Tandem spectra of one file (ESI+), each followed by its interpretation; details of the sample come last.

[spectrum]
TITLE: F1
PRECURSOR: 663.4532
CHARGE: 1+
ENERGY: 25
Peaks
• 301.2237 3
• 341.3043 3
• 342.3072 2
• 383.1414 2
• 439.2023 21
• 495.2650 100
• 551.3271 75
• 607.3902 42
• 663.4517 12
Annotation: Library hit: Tris(2,4-di-tert-butylphenyl)phosphate; C42H63O4P; [M+H]+; CC(C)(C)c1ccc(OP(=O)(Oc2ccc(C(C)(C)C)cc2C(C)(C)C)Oc2ccc(C(C)(C)C)cc2C(C)(C)C)c(C(C)(C)C)c1. Class: Organic acids and derivatives > Organic phosphoric acids and derivatives. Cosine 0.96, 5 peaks. Eluted at 23.0 min.
Fragment ions: 383.1414: C22H24O4P+; 439.2023: C26H32O4P+; 495.2650: C30H40O4P+; 551.3271: C34H48O4P+; 607.3902: C38H56O4P+; 663.4517: C42H64O4P+ precursor

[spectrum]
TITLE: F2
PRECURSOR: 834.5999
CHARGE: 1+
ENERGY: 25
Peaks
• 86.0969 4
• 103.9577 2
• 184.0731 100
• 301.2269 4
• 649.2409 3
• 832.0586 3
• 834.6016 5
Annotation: Level 3: PC 40:6 | C48H84NO8P | [M+H]+. Eluted at 22.9 min.
Fragment ions: 184.0731: C5H15NO4P+; 834.6016: C48H85NO8P+ precursor

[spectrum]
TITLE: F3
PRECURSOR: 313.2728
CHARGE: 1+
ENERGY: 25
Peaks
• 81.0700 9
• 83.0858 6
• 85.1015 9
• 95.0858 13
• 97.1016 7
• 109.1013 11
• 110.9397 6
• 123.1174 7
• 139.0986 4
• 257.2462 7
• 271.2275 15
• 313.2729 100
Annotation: Ion formula C19H37O3+; adduct and structure open. Class: Glycerolipids. May be an in-source fragment. Confidence 1.00. Eluted at 23.0 min.
Fragment ions: 81.0700: C6H9+; 83.0858: C6H11+; 85.1015: C6H13+; 95.0858: C7H11+; 97.1016: C7H13+; 109.1013: C8H13+; 123.1174: C9H15+; 271.2275: C16H31O3+; 313.2729: C19H37O3+ precursor

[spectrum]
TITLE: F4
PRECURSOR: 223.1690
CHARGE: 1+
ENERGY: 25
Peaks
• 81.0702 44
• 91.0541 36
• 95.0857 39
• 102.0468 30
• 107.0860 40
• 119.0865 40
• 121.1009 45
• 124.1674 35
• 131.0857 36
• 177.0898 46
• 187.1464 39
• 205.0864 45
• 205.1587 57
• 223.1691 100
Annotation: Ion formula C14H23O2+; adduct and structure open. Confidence 0.98. Eluted at 23.0 min.
Fragment ions: 81.0702: C6H9+; 91.0541: C7H7+; 95.0857: C7H11+; 102.0468: C8H6+•; 107.0860: C8H11+; 119.0865: C9H11+; 121.1009: C9H13+; 205.1587: C14H21O+; 223.1691: C14H23O2+ precursor
Ranked candidates for C14H22O2 [M+H]+: 5-[(4-propan-2-ylcyclohexen-1-yl)methyl]oxolan-2-one, CC(C)C1CC=C(CC2CCC(=O)O2)CC1 0.13; R-cucujolide V, CC1CCCC=CCC=CCCCC(=O)O1 0.07; 2-ethenyl-2,9,10-trimethyl-1-oxaspiro[4.5]decan-6-one, C=CC1(C)CCC2(O1)C(=O)CCC(C)C2C 0.07; Norketoagarofuran, CC1(C)OC23CC1CCC2(C)CCCC3=O 0.03; other 0.70

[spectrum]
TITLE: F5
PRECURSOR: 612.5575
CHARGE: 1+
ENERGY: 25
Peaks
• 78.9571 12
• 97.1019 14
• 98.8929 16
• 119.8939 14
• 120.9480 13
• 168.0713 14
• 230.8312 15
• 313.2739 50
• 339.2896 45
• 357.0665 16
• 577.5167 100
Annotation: DG 16:0_18:1, C37H70O5, [M+NH4]+; diacylglycerol by its class-specific fragments. Eluted at 23.0 min.
Fragment ions: 97.1019: C7H13+; 313.2739: C19H37O3+; 339.2896: C21H39O3+

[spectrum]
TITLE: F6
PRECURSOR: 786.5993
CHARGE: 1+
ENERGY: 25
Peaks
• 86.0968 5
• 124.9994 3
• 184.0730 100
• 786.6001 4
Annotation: Ion formula C44H85NO8P+; adduct and structure open. Class: Glycerophospholipids. Confidence 1.00. Eluted at 23.0 min.
Fragment ions: 86.0968: C5H12N+; 184.0730: C5H15NO4P+; 786.6001: C44H85NO8P+ precursor

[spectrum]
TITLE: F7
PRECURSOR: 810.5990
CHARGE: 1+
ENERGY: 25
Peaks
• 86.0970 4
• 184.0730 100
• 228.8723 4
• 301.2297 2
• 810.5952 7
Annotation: C46H85NO8P+; most likely C46H84NO8P as [M+H]+. No structure assigned. Class: Glycerophospholipids. Confidence 0.95. Eluted at 23.0 min.
Fragment ions: 184.0730: C5H15NO4P+; 810.5952: C46H85NO8P+ precursor

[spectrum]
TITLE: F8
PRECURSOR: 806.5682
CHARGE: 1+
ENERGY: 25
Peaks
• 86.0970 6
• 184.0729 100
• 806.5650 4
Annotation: Fragments are those of a phosphatidylcholine. Mass fits PC 38:6, C46H80NO8P, as [M+H]+. Eluted at 23.0 min.
Fragment ions: 86.0970: C5H12N+; 184.0729: C5H15NO4P+; 806.5650: C46H81NO8P+ precursor

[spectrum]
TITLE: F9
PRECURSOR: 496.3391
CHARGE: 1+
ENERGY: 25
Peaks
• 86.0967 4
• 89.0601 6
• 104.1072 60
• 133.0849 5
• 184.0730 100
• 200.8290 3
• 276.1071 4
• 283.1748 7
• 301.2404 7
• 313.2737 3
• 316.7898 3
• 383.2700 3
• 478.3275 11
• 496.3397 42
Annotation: Fragments are those of a lysophosphatidylcholine. Mass fits LPC 16:0, C24H50NO7P, as [M+H]+. Eluted at 23.0 min.
Fragment ions: 86.0967: C5H12N+; 104.1072: C5H14NO+; 184.0730: C5H15NO4P+; 496.3397: C24H51NO7P+ precursor

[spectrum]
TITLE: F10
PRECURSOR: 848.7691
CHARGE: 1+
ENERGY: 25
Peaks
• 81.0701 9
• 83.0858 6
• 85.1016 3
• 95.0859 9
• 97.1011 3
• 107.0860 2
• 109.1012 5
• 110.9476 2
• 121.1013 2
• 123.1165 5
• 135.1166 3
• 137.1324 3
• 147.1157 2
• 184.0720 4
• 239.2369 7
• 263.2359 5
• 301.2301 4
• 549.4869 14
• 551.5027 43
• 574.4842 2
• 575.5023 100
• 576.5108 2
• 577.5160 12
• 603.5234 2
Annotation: Lipid: TG 50:2 (C53H98O6, [M+NH4]+). Eluted at 23.0 min.
Fragment ions: 81.0701: C6H9+; 83.0858: C6H11+; 95.0859: C7H11+; 109.1012: C8H13+; 123.1165: C9H15+; 239.2369: C16H31O+; 549.4869: C35H65O4+; 551.5027: C35H67O4+; 575.5023: C37H67O4+

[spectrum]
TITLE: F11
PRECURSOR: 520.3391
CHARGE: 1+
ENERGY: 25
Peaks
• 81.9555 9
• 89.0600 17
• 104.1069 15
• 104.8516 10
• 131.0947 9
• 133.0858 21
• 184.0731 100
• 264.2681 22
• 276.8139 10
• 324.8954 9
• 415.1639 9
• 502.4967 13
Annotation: Fragments are those of a lysophosphatidylcholine. Mass fits LPC 18:2, C26H50NO7P, as [M+H]+. Eluted at 23.0 min.
Fragment ions: 104.1069: C5H14NO+; 184.0731: C5H15NO4P+; 264.2681: C18H34N+

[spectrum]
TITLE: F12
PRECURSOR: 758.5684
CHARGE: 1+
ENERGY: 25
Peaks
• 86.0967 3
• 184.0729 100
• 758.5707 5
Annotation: Fragments are those of a phosphatidylcholine. Mass fits PC 34:2, C42H80NO8P, as [M+H]+. Eluted at 23.0 min.
Fragment ions: 184.0729: C5H15NO4P+; 758.5707: C42H81NO8P+ precursor

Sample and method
Source: Mus musculus
Acquired on: Thermo Q Exactive Plus Orbitrap
Study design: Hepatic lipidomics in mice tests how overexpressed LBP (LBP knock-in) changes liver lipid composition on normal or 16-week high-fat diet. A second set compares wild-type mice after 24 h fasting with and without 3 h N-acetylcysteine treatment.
Run details: method: positive mode, reversed phase C18; genotype: wild type; material: liver; treatment: 24 h fasting, no NAC; chromatography: Reversed phase; ACQUITY UPLC CSH C18 (100 x 2.1mm,1.7um)
Dataset: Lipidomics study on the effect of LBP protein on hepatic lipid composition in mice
